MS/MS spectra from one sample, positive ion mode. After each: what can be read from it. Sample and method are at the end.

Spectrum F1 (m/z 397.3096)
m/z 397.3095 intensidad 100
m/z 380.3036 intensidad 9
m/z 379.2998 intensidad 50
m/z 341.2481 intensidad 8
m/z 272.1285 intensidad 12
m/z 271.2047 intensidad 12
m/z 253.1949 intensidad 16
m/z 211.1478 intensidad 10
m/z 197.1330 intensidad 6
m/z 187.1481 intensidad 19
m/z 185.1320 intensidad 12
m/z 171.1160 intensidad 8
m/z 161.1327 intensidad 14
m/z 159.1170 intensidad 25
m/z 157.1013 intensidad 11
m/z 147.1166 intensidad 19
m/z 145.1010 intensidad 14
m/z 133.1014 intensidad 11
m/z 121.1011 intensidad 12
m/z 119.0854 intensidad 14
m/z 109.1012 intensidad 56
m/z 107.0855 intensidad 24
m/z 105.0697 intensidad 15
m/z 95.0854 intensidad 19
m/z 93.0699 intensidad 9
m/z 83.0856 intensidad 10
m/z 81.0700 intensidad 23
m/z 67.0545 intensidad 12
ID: The ion is C27H41O2+. Likely class: Steroids and steroid derivatives. Confidence 1.00. Elutes at 3.6 min.
Peaks:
  67.0545 = C5H7+
  81.0700 = C6H9+
  83.0856 = C6H11+
  93.0699 = C7H9+
  95.0854 = C7H11+
  105.0697 = C8H9+
  107.0855 = C8H11+
  109.1012 = C8H13+
  119.0854 = C9H11+
  121.1011 = C9H13+
  133.1014 = C10H13+
  145.1010 = C11H13+
  147.1166 = C11H15+
  157.1013 = C12H13+
  159.1170 = C12H15+
  161.1327 = C12H17+
  171.1160 = C13H15+
  185.1320 = C14H17+
  187.1481 = C14H19+
  197.1330 = C15H17+
  211.1478 = C16H19+ loss of C11H22O2
  253.1949 = C19H25+ loss of C8H16O2
  271.2047 = C19H27O+ loss of C8H14O
  341.2481 = C23H33O2+ loss of C4H8
  379.2998 = C27H39O+ loss of H2O
  397.3095 = precursor

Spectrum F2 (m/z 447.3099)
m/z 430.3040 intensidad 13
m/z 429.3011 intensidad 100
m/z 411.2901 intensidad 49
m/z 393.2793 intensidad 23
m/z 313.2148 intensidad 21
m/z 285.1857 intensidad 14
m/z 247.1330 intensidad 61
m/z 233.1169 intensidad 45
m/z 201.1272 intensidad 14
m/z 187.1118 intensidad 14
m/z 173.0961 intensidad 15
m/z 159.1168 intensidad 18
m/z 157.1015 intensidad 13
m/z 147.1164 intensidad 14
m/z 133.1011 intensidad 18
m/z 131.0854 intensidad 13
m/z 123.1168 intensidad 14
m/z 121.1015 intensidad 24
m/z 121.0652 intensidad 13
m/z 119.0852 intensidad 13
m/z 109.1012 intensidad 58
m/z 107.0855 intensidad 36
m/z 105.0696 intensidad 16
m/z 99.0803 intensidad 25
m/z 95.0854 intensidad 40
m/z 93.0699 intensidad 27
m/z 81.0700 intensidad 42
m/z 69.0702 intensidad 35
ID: The ion is C27H43O5+. Likely class: Steroids and steroid derivatives. Confidence 1.00. Elutes at 3.7 min.
Peaks:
  69.0702 = C5H9+
  81.0700 = C6H9+
  93.0699 = C7H9+
  95.0854 = C7H11+
  99.0803 = C6H11O+
  105.0696 = C8H9+
  107.0855 = C8H11+
  109.1012 = C8H13+
  119.0852 = C9H11+
  121.0652 = C8H9O+
  121.1015 = C9H13+
  123.1168 = C9H15+
  131.0854 = C10H11+
  133.1011 = C10H13+
  147.1164 = C11H15+
  157.1015 = C12H13+
  159.1168 = C12H15+
  173.0961 = C12H13O+
  187.1118 = C13H15O+
  201.1272 = C14H17O+
  233.1169 = C14H17O3+
  247.1330 = C15H19O3+
  285.1857 = C19H25O2+ loss of C8H18O3
  313.2148 = C21H29O2+ loss of C6H14O3
  393.2793 = C27H37O2+ loss of 3 H2O
  411.2901 = C27H39O3+ loss of 2 H2O
  429.3011 = C27H41O4+ loss of H2O

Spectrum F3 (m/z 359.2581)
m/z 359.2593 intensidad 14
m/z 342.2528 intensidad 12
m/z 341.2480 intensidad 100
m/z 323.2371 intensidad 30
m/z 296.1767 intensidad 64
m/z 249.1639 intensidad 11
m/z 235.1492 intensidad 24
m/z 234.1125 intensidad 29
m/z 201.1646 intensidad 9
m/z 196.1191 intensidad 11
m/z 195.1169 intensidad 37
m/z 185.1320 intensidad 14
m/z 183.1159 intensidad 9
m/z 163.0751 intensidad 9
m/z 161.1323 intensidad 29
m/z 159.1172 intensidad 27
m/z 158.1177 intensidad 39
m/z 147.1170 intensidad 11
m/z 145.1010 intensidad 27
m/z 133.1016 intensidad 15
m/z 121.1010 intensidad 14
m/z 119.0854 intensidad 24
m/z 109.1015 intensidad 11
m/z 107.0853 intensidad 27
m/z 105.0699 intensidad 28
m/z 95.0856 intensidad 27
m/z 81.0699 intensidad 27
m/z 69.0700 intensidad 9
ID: The ion is C23H35O3+. Confidence 0.96. Elutes at 3.9 min.
Possible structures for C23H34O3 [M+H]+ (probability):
  0.09 CC12CCC(O)CC1CCC1C2CCC23CC4COC4C(=O)C2CCC13
  0.08 CC12CCC(O)CC1CCC1C2CCC2(C)C(C3=CC(=O)OC3)CCC12
  0.04 C=C1CC2(CCC3(C)C(CCC4C5CCC(O)C5(C)CCC43)C2)OC1=O
  0.79 something else
Peaks:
  69.0700 = C5H9+
  81.0699 = C6H9+
  95.0856 = C7H11+
  105.0699 = C8H9+
  107.0853 = C8H11+
  109.1015 = C8H13+
  119.0854 = C9H11+
  121.1010 = C9H13+
  133.1016 = C10H13+
  145.1010 = C11H13+
  147.1170 = C11H15+
  159.1172 = C12H15+
  161.1323 = C12H17+ loss of C11H18O3
  163.0751 = C10H11O2+ loss of C13H24O
  183.1159 = C14H15+ loss of C9H20O3
  185.1320 = C14H17+ loss of C9H18O3
  195.1169 = C15H15+ loss of C8H20O3
  201.1646 = C15H21+ loss of C8H14O3
  323.2371 = C23H31O+ loss of 2 H2O
  341.2480 = C23H33O2+ loss of H2O
  359.2593 = precursor

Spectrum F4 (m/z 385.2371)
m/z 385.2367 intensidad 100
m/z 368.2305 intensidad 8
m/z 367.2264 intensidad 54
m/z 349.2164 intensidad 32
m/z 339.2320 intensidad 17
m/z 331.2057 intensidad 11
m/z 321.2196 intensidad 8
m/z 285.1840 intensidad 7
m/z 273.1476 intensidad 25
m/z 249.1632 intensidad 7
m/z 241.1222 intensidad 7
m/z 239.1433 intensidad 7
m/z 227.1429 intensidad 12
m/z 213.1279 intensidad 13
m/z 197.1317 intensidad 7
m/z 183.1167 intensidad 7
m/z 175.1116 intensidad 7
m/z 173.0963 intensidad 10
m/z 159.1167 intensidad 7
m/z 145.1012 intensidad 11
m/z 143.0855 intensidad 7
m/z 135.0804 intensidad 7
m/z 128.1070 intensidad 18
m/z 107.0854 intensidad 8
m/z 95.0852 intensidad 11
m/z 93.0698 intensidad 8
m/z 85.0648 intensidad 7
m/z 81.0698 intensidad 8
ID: The ion is C24H33O4+. Likely class: Steroids and steroid derivatives. Confidence 1.00. Elutes at 3.9 min.
Peaks:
  81.0698 = C6H9+
  85.0648 = C5H9O+
  93.0698 = C7H9+
  95.0852 = C7H11+
  107.0854 = C8H11+
  135.0804 = C9H11O+
  143.0855 = C11H11+
  145.1012 = C11H13+
  159.1167 = C12H15+
  173.0963 = C12H13O+
  175.1116 = C12H15O+
  183.1167 = C14H15+
  197.1317 = C15H17+ loss of C9H16O4
  213.1279 = C15H17O+ loss of C9H16O3
  227.1429 = C16H19O+ loss of C8H14O3
  239.1433 = C17H19O+ loss of C7H14O3
  241.1222 = C16H17O2+ loss of C8H16O2
  249.1632 = C19H21+ loss of C5H12O4
  273.1476 = C17H21O3+ loss of C7H12O
  285.1840 = C19H25O2+ loss of C5H8O2
  331.2057 = C24H27O+ loss of 3 H2O
  339.2320 = C23H31O2+ loss of CH2O2
  349.2164 = C24H29O2+ loss of 2 H2O
  367.2264 = C24H31O3+ loss of H2O
  385.2367 = precursor

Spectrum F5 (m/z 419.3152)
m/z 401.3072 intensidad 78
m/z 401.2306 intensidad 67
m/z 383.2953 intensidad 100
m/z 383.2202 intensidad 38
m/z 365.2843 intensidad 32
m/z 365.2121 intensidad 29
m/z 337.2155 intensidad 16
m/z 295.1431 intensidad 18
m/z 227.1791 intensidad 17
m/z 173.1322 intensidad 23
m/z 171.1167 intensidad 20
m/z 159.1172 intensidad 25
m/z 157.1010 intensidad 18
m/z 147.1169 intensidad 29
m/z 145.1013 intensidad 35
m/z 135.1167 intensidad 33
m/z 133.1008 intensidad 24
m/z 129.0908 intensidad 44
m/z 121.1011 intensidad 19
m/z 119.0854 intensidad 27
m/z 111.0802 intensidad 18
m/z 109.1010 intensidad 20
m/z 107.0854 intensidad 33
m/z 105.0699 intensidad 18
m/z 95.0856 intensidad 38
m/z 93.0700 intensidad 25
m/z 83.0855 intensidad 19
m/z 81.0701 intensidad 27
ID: The ion is C26H43O4+. Likely class: Steroids and steroid derivatives. Confidence 1.00. Elutes at 3.8 min.
Peaks:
  81.0701 = C6H9+
  83.0855 = C6H11+
  93.0700 = C7H9+
  95.0856 = C7H11+
  105.0699 = C8H9+
  107.0854 = C8H11+
  109.1010 = C8H13+
  111.0802 = C7H11O+
  119.0854 = C9H11+
  121.1011 = C9H13+
  129.0908 = C7H13O2+
  133.1008 = C10H13+
  135.1167 = C10H15+
  145.1013 = C11H13+
  147.1169 = C11H15+
  157.1010 = C12H13+
  159.1172 = C12H15+
  171.1167 = C13H15+
  173.1322 = C13H17+
  227.1791 = C17H23+ loss of C9H20O4
  365.2843 = C26H37O+ loss of 3 H2O
  383.2953 = C26H39O2+ loss of 2 H2O

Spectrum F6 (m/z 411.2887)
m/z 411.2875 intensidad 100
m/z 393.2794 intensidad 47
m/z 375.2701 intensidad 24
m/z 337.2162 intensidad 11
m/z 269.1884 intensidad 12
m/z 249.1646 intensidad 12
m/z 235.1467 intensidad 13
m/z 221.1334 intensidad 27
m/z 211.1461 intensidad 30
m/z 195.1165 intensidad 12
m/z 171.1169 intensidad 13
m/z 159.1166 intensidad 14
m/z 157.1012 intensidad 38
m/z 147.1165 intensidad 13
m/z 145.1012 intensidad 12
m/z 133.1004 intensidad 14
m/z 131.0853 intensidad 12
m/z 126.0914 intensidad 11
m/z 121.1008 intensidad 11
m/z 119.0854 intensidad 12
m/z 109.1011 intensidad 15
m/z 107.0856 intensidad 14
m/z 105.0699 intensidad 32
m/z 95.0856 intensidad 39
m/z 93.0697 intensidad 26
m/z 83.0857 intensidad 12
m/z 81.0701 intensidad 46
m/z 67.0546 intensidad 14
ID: The ion is C27H39O3+. Likely class: Steroids and steroid derivatives. Confidence 0.98. Elutes at 3.9 min.
Peaks:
  67.0546 = C5H7+
  81.0701 = C6H9+
  83.0857 = C6H11+
  93.0697 = C7H9+
  95.0856 = C7H11+
  105.0699 = C8H9+
  107.0856 = C8H11+
  109.1011 = C8H13+
  119.0854 = C9H11+
  121.1008 = C9H13+
  131.0853 = C10H11+
  133.1004 = C10H13+
  145.1012 = C11H13+
  147.1165 = C11H15+
  157.1012 = C12H13+
  159.1166 = C12H15+
  171.1169 = C13H15+
  195.1165 = C15H15+
  221.1334 = C17H17+ loss of C10H22O3
  249.1646 = C19H21+ loss of C8H18O3
  337.2162 = C23H29O2+ loss of C4H10O
  393.2794 = C27H37O2+ loss of H2O
  411.2875 = precursor

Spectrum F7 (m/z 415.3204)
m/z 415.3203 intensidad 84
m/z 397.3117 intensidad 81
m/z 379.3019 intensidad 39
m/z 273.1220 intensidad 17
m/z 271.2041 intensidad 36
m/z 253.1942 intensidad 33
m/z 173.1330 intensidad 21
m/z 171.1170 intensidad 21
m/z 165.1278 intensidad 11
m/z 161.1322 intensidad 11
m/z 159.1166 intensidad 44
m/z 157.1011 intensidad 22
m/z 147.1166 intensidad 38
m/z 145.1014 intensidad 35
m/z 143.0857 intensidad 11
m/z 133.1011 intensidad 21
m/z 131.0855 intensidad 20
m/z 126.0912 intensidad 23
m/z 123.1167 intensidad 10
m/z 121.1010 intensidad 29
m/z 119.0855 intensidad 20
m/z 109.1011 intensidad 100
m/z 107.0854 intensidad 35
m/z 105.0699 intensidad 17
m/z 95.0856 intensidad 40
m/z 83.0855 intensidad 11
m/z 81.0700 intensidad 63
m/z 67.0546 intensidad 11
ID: The ion is C27H43O3+. Likely class: Steroids and steroid derivatives. Confidence 1.00. Elutes at 3.6 min.
Peaks:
  67.0546 = C5H7+
  81.0700 = C6H9+
  83.0855 = C6H11+
  95.0856 = C7H11+
  105.0699 = C8H9+
  107.0854 = C8H11+
  109.1011 = C8H13+
  119.0855 = C9H11+
  121.1010 = C9H13+
  123.1167 = C9H15+
  131.0855 = C10H11+
  133.1011 = C10H13+
  143.0857 = C11H11+
  145.1014 = C11H13+
  147.1166 = C11H15+
  157.1011 = C12H13+
  159.1166 = C12H15+
  161.1322 = C12H17+
  165.1278 = C11H17O+
  171.1170 = C13H15+
  173.1330 = C13H17+
  253.1942 = C19H25+ loss of C8H18O3
  397.3117 = C27H41O2+ loss of H2O
  415.3203 = precursor

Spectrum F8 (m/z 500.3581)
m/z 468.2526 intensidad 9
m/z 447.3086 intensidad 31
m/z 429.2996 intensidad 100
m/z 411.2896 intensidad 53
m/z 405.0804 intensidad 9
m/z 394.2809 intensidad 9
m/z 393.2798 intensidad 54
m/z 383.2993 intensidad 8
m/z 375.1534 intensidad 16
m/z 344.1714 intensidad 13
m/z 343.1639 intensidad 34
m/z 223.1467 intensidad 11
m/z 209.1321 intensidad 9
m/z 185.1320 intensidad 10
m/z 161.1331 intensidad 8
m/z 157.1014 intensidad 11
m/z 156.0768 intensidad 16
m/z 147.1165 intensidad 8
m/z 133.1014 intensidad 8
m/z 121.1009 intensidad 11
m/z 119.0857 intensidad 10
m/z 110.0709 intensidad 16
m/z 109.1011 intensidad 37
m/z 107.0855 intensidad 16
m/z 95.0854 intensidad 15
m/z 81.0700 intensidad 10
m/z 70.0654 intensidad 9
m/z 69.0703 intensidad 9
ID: Ion C27H50NO7+, likely [M+NH4]+ of C27H46O7; structure open. Confidence 0.96. Elutes at 3.7 min.
Peaks:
  69.0703 = C5H9+
  81.0700 = C6H9+
  95.0854 = C7H11+
  107.0855 = C8H11+
  109.1011 = C8H13+
  119.0857 = C9H11+
  121.1009 = C9H13+
  133.1014 = C10H13+
  147.1165 = C11H15+
  157.1014 = C12H13+
  161.1331 = C12H17+
  185.1320 = C14H17+
  209.1321 = C16H17+
  344.1714 = C16H26NO7+ loss of C11H24
  411.2896 = C27H39O3+ loss of H11NO4
  429.2996 = C27H41O4+ loss of H9NO3
  447.3086 = C27H43O5+ loss of 2 H2O + NH3

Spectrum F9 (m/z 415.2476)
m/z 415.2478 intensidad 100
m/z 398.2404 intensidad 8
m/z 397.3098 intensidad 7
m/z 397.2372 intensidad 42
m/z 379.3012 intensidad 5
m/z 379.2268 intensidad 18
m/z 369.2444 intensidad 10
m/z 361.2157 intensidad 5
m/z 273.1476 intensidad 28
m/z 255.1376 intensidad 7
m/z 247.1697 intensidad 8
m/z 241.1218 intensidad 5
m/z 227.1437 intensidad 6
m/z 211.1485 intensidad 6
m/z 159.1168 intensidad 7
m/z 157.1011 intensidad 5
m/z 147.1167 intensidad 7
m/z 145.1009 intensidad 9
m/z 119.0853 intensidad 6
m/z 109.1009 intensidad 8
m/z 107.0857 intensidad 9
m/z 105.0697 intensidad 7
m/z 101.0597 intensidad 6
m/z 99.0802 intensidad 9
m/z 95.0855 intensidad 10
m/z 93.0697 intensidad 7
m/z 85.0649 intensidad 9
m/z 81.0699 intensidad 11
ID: The ion is C25H35O5+. Confidence 0.98. Elutes at 3.7 min.
Peaks:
  81.0699 = C6H9+
  85.0649 = C5H9O+
  93.0697 = C7H9+
  95.0855 = C7H11+
  99.0802 = C6H11O+
  101.0597 = C5H9O2+
  105.0697 = C8H9+
  107.0857 = C8H11+
  109.1009 = C8H13+
  119.0853 = C9H11+
  145.1009 = C11H13+
  147.1167 = C11H15+
  157.1011 = C12H13+
  159.1168 = C12H15+
  211.1485 = C16H19+
  227.1437 = C16H19O+ loss of C9H16O4
  241.1218 = C16H17O2+ loss of C9H18O3
  247.1697 = C16H23O2+ loss of C9H12O3
  255.1376 = C17H19O2+ loss of C8H16O3
  273.1476 = C17H21O3+ loss of C8H14O2
  361.2157 = C25H29O2+ loss of 3 H2O
  379.2268 = C25H31O3+ loss of 2 H2O
  397.2372 = C25H33O4+ loss of H2O
  415.2478 = precursor

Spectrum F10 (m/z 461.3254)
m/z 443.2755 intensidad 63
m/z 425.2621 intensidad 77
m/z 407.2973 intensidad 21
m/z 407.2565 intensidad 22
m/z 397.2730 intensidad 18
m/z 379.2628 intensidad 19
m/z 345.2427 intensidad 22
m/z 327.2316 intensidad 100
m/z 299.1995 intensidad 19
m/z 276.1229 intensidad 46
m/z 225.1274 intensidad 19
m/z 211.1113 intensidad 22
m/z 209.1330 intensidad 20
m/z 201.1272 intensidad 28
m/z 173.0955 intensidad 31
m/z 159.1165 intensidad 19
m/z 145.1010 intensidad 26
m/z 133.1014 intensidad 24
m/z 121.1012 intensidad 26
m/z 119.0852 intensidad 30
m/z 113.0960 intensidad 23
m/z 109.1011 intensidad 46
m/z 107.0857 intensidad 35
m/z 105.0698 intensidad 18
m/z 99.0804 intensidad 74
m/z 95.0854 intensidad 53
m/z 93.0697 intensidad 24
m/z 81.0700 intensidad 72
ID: The ion is C28H45O5+. Likely class: Steroids and steroid derivatives. Confidence 1.00. Elutes at 3.9 min.
Peaks:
  81.0700 = C6H9+
  93.0697 = C7H9+
  95.0854 = C7H11+
  99.0804 = C6H11O+
  105.0698 = C8H9+
  107.0857 = C8H11+
  109.1011 = C8H13+
  113.0960 = C7H13O+
  119.0852 = C9H11+
  121.1012 = C9H13+
  133.1014 = C10H13+
  145.1010 = C11H13+
  159.1165 = C12H15+
  173.0955 = C12H13O+
  201.1272 = C14H17O+
  209.1330 = C16H17+
  211.1113 = C15H15O+
  225.1274 = C16H17O+
  299.1995 = C20H27O2+ loss of C8H18O3
  327.2316 = C22H31O2+ loss of C6H14O3
  345.2427 = C22H33O3+ loss of C6H12O2
  379.2628 = C26H35O2+ loss of C2H10O3
  397.2730 = C26H37O3+ loss of C2H8O2

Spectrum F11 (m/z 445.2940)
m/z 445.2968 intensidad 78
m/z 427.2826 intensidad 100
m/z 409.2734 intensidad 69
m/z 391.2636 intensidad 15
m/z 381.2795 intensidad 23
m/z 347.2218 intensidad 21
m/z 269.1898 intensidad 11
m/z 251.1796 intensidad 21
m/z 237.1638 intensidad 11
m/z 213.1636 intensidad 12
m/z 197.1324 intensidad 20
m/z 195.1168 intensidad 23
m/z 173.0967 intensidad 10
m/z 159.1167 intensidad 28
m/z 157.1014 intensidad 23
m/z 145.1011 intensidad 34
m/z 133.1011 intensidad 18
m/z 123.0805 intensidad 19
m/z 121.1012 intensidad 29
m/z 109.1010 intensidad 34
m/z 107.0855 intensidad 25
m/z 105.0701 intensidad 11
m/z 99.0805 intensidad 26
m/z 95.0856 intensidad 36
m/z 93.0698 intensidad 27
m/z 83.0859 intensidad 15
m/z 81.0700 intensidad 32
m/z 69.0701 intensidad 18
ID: The ion is C27H41O5+. Confidence 0.99. Elutes at 3.8 min.
Peaks:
  69.0701 = C5H9+
  81.0700 = C6H9+
  83.0859 = C6H11+
  93.0698 = C7H9+
  95.0856 = C7H11+
  99.0805 = C6H11O+
  105.0701 = C8H9+
  107.0855 = C8H11+
  109.1010 = C8H13+
  121.1012 = C9H13+
  123.0805 = C8H11O+
  133.1011 = C10H13+
  145.1011 = C11H13+
  157.1014 = C12H13+
  159.1167 = C12H15+
  173.0967 = C12H13O+
  195.1168 = C15H15+
  197.1324 = C15H17+
  213.1636 = C16H21+
  237.1638 = C18H21+
  251.1796 = C19H23+ loss of C8H18O5
  269.1898 = C19H25O+ loss of C8H16O4
  347.2218 = C21H31O4+ loss of C6H10O
  381.2795 = C26H37O2+ loss of CH2O2 + H2O
  391.2636 = C27H35O2+ loss of 3 H2O
  409.2734 = C27H37O3+ loss of 2 H2O
  427.2826 = C27H39O4+ loss of H2O
  445.2968 = precursor

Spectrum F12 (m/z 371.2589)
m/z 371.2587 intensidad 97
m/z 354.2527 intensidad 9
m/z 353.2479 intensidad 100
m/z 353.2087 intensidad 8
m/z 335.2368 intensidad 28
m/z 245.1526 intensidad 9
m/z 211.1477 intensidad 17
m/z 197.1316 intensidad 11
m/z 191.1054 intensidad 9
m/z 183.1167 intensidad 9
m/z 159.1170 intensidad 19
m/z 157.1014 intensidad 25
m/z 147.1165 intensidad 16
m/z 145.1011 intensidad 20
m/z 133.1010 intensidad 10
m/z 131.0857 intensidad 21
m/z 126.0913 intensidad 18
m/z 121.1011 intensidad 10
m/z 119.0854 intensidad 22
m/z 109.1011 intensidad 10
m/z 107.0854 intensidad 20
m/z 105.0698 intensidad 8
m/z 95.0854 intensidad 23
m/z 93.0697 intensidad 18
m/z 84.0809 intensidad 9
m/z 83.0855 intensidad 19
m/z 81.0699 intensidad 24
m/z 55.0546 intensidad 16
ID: The ion is C24H35O3+. Likely class: Steroids and steroid derivatives. Confidence 1.00. Elutes at 3.8 min.
Peaks:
  55.0546 = C4H7+
  81.0699 = C6H9+
  83.0855 = C6H11+
  93.0697 = C7H9+
  95.0854 = C7H11+
  105.0698 = C8H9+
  107.0854 = C8H11+
  109.1011 = C8H13+
  119.0854 = C9H11+
  121.1011 = C9H13+
  131.0857 = C10H11+
  133.1010 = C10H13+
  145.1011 = C11H13+
  147.1165 = C11H15+
  157.1014 = C12H13+
  159.1170 = C12H15+
  183.1167 = C14H15+ loss of C10H20O3
  197.1316 = C15H17+ loss of C9H18O3
  211.1477 = C16H19+ loss of C8H16O3
  245.1526 = C16H21O2+ loss of C8H14O
  335.2368 = C24H31O+ loss of 2 H2O
  353.2479 = C24H33O2+ loss of H2O
  371.2587 = precursor

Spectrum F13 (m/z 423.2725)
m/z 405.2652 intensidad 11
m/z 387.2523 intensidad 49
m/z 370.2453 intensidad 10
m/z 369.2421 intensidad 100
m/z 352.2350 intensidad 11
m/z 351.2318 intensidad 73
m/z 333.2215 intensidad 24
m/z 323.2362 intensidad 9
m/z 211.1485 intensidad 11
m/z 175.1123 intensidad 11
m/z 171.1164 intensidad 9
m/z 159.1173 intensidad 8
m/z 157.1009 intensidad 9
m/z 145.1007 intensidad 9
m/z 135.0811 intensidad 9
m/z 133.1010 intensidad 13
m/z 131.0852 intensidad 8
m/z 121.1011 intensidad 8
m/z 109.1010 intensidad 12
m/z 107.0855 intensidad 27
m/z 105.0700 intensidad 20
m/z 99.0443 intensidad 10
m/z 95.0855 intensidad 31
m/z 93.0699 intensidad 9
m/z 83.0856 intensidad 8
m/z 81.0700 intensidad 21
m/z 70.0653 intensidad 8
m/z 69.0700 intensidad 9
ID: Ion C24H39O6+, likely [M+H]+ of C24H38O6; structure open. Likely class: Steroids and steroid derivatives. Confidence 0.92. Elutes at 3.7 min.
Possible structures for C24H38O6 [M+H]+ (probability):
  0.23 CC(CCC(=O)O)C1CCC2C3C(O)CC4CC(O)CCC4(C)C3C(=O)C(O)C12C
  0.14 CC(CCC(=O)O)C1CCC2C3C(=O)C(O)C4CC(O)CCC4(C)C3CC(O)C12C
  0.04 CC(CCC(=O)O)C1CCC2C3C(O)CC4CC(O)CCC4(C)C3(O)CC(=O)C12C
  0.59 something else
Peaks:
  69.0700 = C5H9+
  81.0700 = C6H9+
  83.0856 = C6H11+
  93.0699 = C7H9+
  95.0855 = C7H11+
  99.0443 = C5H7O2+
  105.0700 = C8H9+
  107.0855 = C8H11+
  109.1010 = C8H13+
  121.1011 = C9H13+
  131.0852 = C10H11+
  133.1010 = C10H13+
  135.0811 = C9H11O+
  145.1007 = C11H13+
  157.1009 = C12H13+
  159.1173 = C12H15+
  171.1164 = C13H15+
  175.1123 = C12H15O+
  211.1485 = C16H19+
  323.2362 = C23H31O+ loss of CH8O5
  333.2215 = C24H29O+ loss of H10O5
  351.2318 = C24H31O2+ loss of H8O4
  369.2421 = C24H33O3+ loss of 3 H2O
  387.2523 = C24H35O4+ loss of 2 H2O
  405.2652 = C24H37O5+ loss of H2O

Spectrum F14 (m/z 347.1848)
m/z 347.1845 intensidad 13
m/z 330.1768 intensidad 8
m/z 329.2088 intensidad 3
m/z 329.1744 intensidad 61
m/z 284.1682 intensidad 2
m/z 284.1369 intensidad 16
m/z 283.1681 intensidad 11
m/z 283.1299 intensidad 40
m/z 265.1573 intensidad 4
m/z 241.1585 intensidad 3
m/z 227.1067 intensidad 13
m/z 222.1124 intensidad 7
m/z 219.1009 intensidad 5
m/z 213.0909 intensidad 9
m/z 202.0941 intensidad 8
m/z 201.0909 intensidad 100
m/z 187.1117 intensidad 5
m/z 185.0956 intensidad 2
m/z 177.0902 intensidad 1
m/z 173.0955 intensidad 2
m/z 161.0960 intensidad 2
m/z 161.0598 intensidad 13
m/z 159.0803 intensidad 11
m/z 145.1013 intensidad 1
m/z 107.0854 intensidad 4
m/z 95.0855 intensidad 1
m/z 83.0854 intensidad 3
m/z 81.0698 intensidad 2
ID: Ion C20H27O5+, likely [M+H]+ of C20H26O5; structure open. Likely class: Prenol lipids. Confidence 0.96. Elutes at 3.9 min.
Possible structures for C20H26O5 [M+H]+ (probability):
  0.44 CC(O)(CO)c1ccc2c(c1)C(=O)CC1C(C)(C(=O)O)CCCC21C
  0.56 something else
Peaks:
  159.0803 = C11H11O+ loss of C9H16O4
  161.0598 = C10H9O2+ loss of C10H18O3
  187.1117 = C13H15O+ loss of C7H12O4
  201.0909 = C13H13O2+ loss of C7H14O3
  213.0909 = C14H13O2+ loss of C6H14O3
  219.1009 = C13H15O3+ loss of C7H12O2
  227.1067 = C15H15O2+ loss of C5H12O3
  283.1681 = C19H23O2+ loss of CH2O2 + H2O
  329.1744 = C20H25O4+ loss of H2O
  347.1845 = precursor

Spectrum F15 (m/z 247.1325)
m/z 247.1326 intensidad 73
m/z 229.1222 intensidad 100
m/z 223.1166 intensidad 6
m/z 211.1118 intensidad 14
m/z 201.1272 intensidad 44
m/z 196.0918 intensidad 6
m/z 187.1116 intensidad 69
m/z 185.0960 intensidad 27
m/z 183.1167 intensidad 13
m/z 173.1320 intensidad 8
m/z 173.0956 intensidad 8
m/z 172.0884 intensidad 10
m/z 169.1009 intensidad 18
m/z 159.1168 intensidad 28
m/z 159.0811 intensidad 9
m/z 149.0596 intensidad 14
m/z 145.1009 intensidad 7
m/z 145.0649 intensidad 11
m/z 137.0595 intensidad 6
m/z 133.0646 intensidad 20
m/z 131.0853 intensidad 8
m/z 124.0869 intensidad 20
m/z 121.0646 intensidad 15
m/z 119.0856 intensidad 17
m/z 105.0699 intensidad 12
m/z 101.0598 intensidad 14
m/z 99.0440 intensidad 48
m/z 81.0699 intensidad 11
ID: The ion is C15H19O3+. Confidence 1.00. Elutes at 4.0 min.
Peaks:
  81.0699 = C6H9+ loss of C9H10O3
  99.0440 = C5H7O2+ loss of C10H12O
  101.0598 = C5H9O2+ loss of C10H10O
  105.0699 = C8H9+ loss of C7H10O3
  119.0856 = C9H11+ loss of C6H8O3
  121.0646 = C8H9O+ loss of C7H10O2
  131.0853 = C10H11+ loss of C5H8O3
  133.0646 = C9H9O+ loss of C6H10O2
  137.0595 = C8H9O2+ loss of C7H10O
  145.0649 = C10H9O+ loss of C5H10O2
  145.1009 = C11H13+ loss of C4H6O3
  149.0596 = C9H9O2+ loss of C6H10O
  159.0811 = C11H11O+ loss of C4H8O2
  159.1168 = C12H15+ loss of C3H4O3
  169.1009 = C13H13+ loss of C2H6O3
  172.0884 = C12H12O+•
  173.0956 = C12H13O+ loss of C3H6O2
  173.1320 = C13H17+ loss of C2H2O3
  183.1167 = C14H15+ loss of CH2O2 + H2O
  185.0960 = C13H13O+ loss of C2H6O2
  187.1116 = C13H15O+ loss of C2H4O2
  201.1272 = C14H17O+ loss of CH2O2
  211.1118 = C15H15O+ loss of 2 H2O
  229.1222 = C15H17O2+ loss of H2O
  247.1326 = precursor

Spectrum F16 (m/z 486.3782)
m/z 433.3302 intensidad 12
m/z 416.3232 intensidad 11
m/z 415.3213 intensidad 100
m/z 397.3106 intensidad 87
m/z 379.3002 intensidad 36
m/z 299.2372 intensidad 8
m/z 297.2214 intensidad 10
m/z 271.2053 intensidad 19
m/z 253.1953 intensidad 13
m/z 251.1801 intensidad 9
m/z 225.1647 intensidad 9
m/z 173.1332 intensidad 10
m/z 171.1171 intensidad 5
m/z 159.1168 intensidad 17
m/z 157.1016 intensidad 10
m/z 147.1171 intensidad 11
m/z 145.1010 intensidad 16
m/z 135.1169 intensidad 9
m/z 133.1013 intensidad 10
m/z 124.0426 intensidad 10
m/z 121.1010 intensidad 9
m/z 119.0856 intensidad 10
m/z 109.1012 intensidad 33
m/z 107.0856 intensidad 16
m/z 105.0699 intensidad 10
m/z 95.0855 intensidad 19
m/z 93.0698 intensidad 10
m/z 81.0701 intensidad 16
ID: Ion C27H52NO6+, likely [M+NH4]+ of C27H48O6; structure open. Likely class: Steroids and steroid derivatives. Confidence 0.96. Elutes at 3.7 min.
Peaks:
  81.0701 = C6H9+
  93.0698 = C7H9+
  95.0855 = C7H11+
  105.0699 = C8H9+
  107.0856 = C8H11+
  109.1012 = C8H13+
  119.0856 = C9H11+
  121.1010 = C9H13+
  133.1013 = C10H13+
  135.1169 = C10H15+
  145.1010 = C11H13+
  147.1171 = C11H15+
  157.1016 = C12H13+
  159.1168 = C12H15+
  171.1171 = C13H15+
  173.1332 = C13H17+
  225.1647 = C17H21+
  251.1801 = C19H23+
  253.1953 = C19H25+
  397.3106 = C27H41O2+ loss of H11NO4
  415.3213 = C27H43O3+ loss of H9NO3
  433.3302 = C27H45O4+ loss of 2 H2O + NH3

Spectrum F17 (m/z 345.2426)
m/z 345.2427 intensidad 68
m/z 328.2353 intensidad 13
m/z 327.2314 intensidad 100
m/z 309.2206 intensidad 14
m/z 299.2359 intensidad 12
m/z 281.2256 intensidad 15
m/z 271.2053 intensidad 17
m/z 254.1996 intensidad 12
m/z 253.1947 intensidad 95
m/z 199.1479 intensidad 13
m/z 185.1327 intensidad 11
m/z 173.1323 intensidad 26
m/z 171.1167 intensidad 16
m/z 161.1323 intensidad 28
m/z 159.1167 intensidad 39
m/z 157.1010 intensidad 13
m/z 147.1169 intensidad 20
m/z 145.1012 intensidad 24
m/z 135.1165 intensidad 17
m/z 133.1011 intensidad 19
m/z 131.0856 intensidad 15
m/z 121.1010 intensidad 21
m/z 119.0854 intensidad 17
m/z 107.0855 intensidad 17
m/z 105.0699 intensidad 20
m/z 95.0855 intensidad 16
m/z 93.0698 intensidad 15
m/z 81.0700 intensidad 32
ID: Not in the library, but it fragments like androstanedione (CC12CCC3C(CCC4CC(=O)CCC43C)C1CCC2=O) offset by +56.0262 = +C3H4O. 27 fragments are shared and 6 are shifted. That gives C22H32O3 ([M+H]+). The link is tentative. Elutes at 3.6 min.
Peaks:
  81.0700 = C6H9+
  93.0698 = C7H9+
  95.0855 = C7H11+
  105.0699 = C8H9+
  107.0855 = C8H11+
  119.0854 = C9H11+
  121.1010 = C9H13+
  131.0856 = C10H11+
  133.1011 = C10H13+
  135.1165 = C10H15+
  145.1012 = C11H13+
  147.1169 = C11H15+ loss of C11H18O3
  157.1010 = C12H13+ loss of C10H20O3
  159.1167 = C12H15+ loss of C10H18O3
  161.1323 = C12H17+ loss of C10H16O3
  171.1167 = C13H15+ loss of C9H18O3
  173.1323 = C13H17+ loss of C9H16O3
  185.1327 = C14H17+ loss of C8H16O3
  253.1947 = C19H25+ loss of C3H8O3
  271.2053 = C19H27O+ loss of C3H6O2
  299.2359 = C21H31O+ loss of CH2O2
  309.2206 = C22H29O+ loss of 2 H2O
  327.2314 = C22H31O2+ loss of H2O
  345.2427 = precursor

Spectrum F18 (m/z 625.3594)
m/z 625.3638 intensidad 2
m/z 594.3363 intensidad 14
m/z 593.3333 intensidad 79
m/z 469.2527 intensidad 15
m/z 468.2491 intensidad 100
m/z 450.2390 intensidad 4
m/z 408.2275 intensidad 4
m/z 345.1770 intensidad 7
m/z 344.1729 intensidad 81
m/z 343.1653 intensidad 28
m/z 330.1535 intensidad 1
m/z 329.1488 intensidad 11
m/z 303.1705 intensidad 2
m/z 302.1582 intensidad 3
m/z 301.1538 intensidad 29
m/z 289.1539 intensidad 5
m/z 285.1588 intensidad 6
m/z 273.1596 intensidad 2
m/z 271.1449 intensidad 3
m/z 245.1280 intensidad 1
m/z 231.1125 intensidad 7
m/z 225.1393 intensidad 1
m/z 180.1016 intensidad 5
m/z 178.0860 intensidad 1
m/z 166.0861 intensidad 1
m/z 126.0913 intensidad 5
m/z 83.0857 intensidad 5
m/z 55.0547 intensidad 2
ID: Ion C34H49N4O7+, likely [M+H]+ of C34H48N4O7; structure open. Likely class: Tetrapyrroles and derivatives. Confidence 0.98. Elutes at 3.9 min.
Peaks:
  83.0857 = C6H11+
  126.0913 = C7H12NO+
  180.1016 = C10H14NO2+
  231.1125 = C13H15N2O2+
  285.1588 = C17H21N2O2+
  289.1539 = C16H21N2O3+
  301.1538 = C17H21N2O3+
  329.1488 = C18H21N2O4+
  343.1653 = C19H23N2O4+
  344.1729 = C19H24N2O4+•
  408.2275 = C24H30N3O3+
  468.2491 = C26H34N3O5+ loss of C8H15NO2
  593.3333 = C33H45N4O6+ loss of CH4O
  625.3638 = precursor

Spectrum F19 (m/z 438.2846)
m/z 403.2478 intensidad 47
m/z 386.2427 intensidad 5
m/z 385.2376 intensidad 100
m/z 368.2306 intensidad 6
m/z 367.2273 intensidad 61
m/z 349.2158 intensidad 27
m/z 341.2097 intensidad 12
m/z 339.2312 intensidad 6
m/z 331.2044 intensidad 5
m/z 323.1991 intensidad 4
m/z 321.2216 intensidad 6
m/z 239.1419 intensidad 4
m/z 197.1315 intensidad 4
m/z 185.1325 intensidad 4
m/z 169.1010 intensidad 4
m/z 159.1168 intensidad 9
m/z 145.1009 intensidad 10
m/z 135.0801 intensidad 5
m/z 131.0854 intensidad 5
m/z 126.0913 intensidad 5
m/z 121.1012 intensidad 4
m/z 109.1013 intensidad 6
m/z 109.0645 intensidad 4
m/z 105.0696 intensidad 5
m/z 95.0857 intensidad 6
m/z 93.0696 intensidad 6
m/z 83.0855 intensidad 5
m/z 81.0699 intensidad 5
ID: The ion is C24H40NO6+. Likely class: Steroids and steroid derivatives. Confidence 1.00. Elutes at 3.7 min.
Peaks:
  81.0699 = C6H9+
  83.0855 = C6H11+
  93.0696 = C7H9+
  95.0857 = C7H11+
  105.0696 = C8H9+
  109.0645 = C7H9O+
  109.1013 = C8H13+
  121.1012 = C9H13+
  131.0854 = C10H11+
  135.0801 = C9H11O+
  145.1009 = C11H13+
  159.1168 = C12H15+
  169.1010 = C13H13+
  197.1315 = C15H17+
  321.2216 = C23H29O+ loss of CH11NO5
  339.2312 = C23H31O2+ loss of CH9NO4
  341.2097 = C22H29O3+ loss of C2H11NO3
  349.2158 = C24H29O2+ loss of H11NO4
  367.2273 = C24H31O3+ loss of H9NO3
  385.2376 = C24H33O4+ loss of 2 H2O + NH3
  403.2478 = C24H35O5+ loss of H2O + NH3

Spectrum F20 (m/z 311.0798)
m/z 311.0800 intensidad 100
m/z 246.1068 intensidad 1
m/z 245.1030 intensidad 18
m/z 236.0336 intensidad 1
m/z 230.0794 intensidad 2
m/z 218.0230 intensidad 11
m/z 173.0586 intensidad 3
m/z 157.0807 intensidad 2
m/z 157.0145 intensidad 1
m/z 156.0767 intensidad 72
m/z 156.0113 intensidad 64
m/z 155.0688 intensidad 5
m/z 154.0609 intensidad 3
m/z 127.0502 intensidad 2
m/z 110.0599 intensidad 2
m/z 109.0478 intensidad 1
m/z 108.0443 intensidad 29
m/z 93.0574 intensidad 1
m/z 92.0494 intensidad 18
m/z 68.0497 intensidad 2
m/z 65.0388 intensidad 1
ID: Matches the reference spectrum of Sulfadimethoxine. Formula C12H14N4O4S, ion [M+H]+, structure COc1cc(NS(=O)(=O)c2ccc(N)cc2)nc(OC)n1. Alternative with the same formula: Sulfadoxine (COc1ncnc(NS(=O)(=O)c2ccc(N)cc2)c1OC). Compound class: Benzenoids > Benzene and substituted derivatives. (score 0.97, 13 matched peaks). Elutes at 3.6 min.
Peaks:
  65.0388 = C5H5+
  92.0494 = C6H6N+
  108.0443 = C6H6NO+
  110.0599 = C6H8NO+
  127.0502 = C5H7N2O2+ loss of C7H8N2O2S
  154.0609 = C6H8N3O2+ loss of C6H7NO2S
  156.0113 = C6H6NO2S+ loss of C6H9N3O2
  156.0767 = C6H10N3O2+ loss of C6H5NO2S
  218.0230 = C6H8N3O4S+ loss of C6H7N
  245.1030 = C12H13N4O2+ loss of H2O2S
  311.0800 = precursor

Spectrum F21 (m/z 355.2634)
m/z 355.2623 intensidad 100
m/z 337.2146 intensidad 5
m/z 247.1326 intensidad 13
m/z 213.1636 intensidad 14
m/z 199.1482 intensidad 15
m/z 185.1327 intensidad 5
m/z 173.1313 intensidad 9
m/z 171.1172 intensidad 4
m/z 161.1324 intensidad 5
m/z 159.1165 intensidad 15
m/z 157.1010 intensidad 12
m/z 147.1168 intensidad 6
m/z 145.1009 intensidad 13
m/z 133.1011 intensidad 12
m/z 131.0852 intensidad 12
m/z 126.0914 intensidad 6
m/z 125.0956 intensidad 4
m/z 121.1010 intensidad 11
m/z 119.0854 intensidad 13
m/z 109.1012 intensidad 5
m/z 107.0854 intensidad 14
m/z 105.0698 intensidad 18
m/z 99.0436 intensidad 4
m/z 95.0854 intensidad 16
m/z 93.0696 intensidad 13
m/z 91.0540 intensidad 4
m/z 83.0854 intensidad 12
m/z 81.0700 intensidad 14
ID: The ion is C24H35O2+. Likely class: Steroids and steroid derivatives. Confidence 1.00. Elutes at 3.9 min.
Possible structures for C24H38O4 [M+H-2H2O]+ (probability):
  0.07 Apocholic acid, CC(CCC(=O)O)C1CCC2=C3CCC4CC(O)CCC4(C)C3CC(O)C21C
  0.04 3a,7k-chenodeoxy-cholic-acid, CC(CCC(=O)O)C1CCC2C3C(=O)CC4CC(O)CCC4(C)C3CCC12C
  0.89 something else
Peaks:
  81.0700 = C6H9+
  83.0854 = C6H11+
  91.0540 = C7H7+
  93.0696 = C7H9+
  95.0854 = C7H11+
  99.0436 = C5H7O2+
  105.0698 = C8H9+
  107.0854 = C8H11+
  109.1012 = C8H13+
  119.0854 = C9H11+
  121.1010 = C9H13+
  125.0956 = C8H13O+
  131.0852 = C10H11+
  133.1011 = C10H13+
  145.1009 = C11H13+
  147.1168 = C11H15+
  157.1010 = C12H13+ loss of C12H22O2
  159.1165 = C12H15+ loss of C12H20O2
  161.1324 = C12H17+ loss of C12H18O2
  171.1172 = C13H15+ loss of C11H20O2
  185.1327 = C14H17+ loss of C10H18O2
  199.1482 = C15H19+ loss of C9H16O2
  213.1636 = C16H21+ loss of C8H14O2
  355.2623 = precursor

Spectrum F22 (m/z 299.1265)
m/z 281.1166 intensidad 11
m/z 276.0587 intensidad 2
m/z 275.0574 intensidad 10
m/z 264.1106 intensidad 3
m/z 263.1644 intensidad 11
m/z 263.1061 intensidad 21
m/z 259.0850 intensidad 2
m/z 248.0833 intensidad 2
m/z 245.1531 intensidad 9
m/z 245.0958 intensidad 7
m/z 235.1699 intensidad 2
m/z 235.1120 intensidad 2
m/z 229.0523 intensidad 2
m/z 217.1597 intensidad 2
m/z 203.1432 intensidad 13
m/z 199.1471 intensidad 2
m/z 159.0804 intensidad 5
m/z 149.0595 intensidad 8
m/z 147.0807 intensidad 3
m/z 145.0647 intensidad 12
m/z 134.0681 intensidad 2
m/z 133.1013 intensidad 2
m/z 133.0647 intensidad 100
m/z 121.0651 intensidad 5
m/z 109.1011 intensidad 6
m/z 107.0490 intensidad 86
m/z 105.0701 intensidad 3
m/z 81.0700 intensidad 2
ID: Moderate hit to Enterolactone, O=C1OCC(Cc2cccc(O)c2)C1Cc1cccc(O)c1; C18H18O4 as [M+H]+. The formula is firmer than the structure. (Lignans, neolignans and related compounds > Furanoid lignans). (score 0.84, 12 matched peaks). Elutes at 3.6 min.
Peaks:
  105.0701 = C8H9+ loss of C10H10O4
  107.0490 = C7H7O+ loss of C11H12O3
  121.0651 = C8H9O+ loss of C10H10O3
  133.0647 = C9H9O+ loss of C9H10O3
  145.0647 = C10H9O+ loss of C8H10O3
  147.0807 = C10H11O+ loss of C8H8O3
  149.0595 = C9H9O2+ loss of C9H10O2
  159.0804 = C11H11O+ loss of C7H8O3
  235.1120 = C17H15O+ loss of CH2O2 + H2O
  245.0958 = C18H13O+ loss of 3 H2O
  263.1061 = C18H15O2+ loss of 2 H2O
  281.1166 = C18H17O3+ loss of H2O

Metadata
Organism: Rattus norvegicus
Mass spectrometer: maXis
Sample: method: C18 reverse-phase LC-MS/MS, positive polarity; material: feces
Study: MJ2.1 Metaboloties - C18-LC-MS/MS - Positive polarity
